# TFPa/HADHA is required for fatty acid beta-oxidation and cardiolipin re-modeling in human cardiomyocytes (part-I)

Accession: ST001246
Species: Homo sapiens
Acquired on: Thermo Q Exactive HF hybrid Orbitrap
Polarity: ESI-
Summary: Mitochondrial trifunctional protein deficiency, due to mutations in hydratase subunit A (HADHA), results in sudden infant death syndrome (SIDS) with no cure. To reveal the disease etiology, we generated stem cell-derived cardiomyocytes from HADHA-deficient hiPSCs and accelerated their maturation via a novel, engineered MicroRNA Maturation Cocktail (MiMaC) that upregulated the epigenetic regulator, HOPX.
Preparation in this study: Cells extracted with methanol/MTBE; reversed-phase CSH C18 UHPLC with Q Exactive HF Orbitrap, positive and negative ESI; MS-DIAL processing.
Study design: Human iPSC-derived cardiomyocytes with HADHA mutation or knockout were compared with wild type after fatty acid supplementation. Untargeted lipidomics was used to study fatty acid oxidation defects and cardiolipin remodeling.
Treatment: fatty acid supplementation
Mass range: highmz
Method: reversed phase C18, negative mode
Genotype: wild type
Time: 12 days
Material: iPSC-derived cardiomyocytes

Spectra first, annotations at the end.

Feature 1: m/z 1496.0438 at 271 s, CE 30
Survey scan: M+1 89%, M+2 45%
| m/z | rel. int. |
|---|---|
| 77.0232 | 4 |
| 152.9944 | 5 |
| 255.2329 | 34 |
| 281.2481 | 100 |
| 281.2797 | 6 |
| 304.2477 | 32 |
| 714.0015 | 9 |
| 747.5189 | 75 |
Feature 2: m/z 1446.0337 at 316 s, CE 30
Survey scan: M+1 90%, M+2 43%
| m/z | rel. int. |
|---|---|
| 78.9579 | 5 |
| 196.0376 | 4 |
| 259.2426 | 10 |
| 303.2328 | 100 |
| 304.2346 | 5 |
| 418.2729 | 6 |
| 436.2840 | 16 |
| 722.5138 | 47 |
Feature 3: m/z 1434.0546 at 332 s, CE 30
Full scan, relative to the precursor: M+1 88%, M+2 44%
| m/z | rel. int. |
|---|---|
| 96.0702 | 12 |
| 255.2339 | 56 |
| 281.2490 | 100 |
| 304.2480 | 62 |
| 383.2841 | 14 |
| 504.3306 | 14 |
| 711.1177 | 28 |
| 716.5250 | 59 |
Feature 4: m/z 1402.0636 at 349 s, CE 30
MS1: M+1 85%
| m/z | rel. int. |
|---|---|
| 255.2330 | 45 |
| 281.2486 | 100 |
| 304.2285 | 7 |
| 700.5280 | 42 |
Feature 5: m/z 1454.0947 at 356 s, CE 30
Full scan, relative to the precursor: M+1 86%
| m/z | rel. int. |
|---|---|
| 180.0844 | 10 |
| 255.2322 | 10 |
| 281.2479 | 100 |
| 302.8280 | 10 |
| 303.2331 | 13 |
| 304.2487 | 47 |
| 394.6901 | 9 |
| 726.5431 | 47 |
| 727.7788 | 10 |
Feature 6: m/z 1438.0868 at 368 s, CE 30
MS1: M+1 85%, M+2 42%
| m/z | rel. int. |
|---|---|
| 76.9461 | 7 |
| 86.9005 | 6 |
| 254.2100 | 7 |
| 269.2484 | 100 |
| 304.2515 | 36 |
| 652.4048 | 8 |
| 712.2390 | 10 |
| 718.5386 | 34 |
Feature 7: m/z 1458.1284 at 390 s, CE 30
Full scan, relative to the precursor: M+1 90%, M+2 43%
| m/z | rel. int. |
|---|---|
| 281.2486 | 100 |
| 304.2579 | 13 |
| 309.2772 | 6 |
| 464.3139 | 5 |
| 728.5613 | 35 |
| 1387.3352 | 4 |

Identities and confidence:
1 (1496.0438): Ion formula C80H153O20P2-; adduct and structure open. Class: Glycerophospholipids. This ion alone may not settle the call.
Annotated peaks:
  281.2481 = C18H33O2-
  255.2329 = C16H31O2-
2 (1446.0337): Ion formula C82H147N2O14P2-; adduct and structure open. This ion alone may not settle the call.
Annotated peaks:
  418.2729 = C21H41NO5P-
  303.2328 = C20H31O2-
  259.2426 = C19H31-
  196.0376 = C5H11NO5P-
3 (1434.0546): Ion formula C78H151N2O16P2-; adduct and structure open. This ion alone may not settle the call.
Annotated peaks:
  304.2480 = C16H34NO4-
  281.2490 = C18H33O2-
  255.2339 = C16H31O2-
4 (1402.0636): Ion formula C78H151N2O14P2-; adduct and structure open. This ion alone may not settle the call.
Annotated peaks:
  304.2285 = C19H30NO2-
  281.2486 = C18H33O2-
  255.2330 = C16H31O2-
5 (1454.0947): Ion formula C82H155N2O14P2-; adduct and structure open. This ion alone may not settle the call.
Annotated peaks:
  304.2487 = C16H34NO4-
  303.2331 = C20H31O2-
  281.2479 = C18H33O2-
  255.2322 = C16H31O2-
6 (1438.0868): Ion formula C78H155N2O16P2-; adduct and structure open. Class: Glycerophospholipids. This ion alone may not settle the call.
Annotated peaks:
  304.2515 = C19H32N2O-•
  269.2484 = C17H33O2-
7 (1458.1284): Ion formula C82H159N2O14P2-; adduct and structure open. Class: Glycerophospholipids. This ion alone may not settle the call.
Annotated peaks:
  464.3139 = C23H47NO6P-
  281.2486 = C18H33O2-
